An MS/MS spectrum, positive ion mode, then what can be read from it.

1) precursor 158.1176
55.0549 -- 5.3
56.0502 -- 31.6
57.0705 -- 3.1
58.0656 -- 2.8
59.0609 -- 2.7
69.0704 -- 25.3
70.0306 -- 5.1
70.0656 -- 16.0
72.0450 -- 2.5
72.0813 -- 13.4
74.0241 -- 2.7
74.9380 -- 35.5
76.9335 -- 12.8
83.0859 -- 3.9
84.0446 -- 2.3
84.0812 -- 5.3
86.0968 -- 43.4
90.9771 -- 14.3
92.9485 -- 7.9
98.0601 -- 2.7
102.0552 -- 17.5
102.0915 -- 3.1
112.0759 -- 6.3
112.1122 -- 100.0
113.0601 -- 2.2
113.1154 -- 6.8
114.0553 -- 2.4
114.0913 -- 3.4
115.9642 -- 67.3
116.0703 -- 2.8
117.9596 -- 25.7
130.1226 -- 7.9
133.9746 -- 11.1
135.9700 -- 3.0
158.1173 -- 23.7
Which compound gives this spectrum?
C8H16NO2+; most likely C8H15NO2 as [M+H]+. No structure assigned. Eluted at 338 s.
Peak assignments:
158.1173 C8H16NO2+ precursor
130.1226 C7H16NO+
112.1122 C7H14N+
112.0759 C6H10NO+
102.0552 C4H8NO2+
86.0968 C5H12N+
84.0812 C5H10N+
72.0813 C4H10N+
70.0656 C4H8N+
69.0704 C5H9+
56.0502 C3H6N+
55.0549 C4H7+

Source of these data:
Instrument: Q Exactive Plus
This injection: method: C8 column, positive mode, Q Exactive Plus; run type: pooled QC
Project: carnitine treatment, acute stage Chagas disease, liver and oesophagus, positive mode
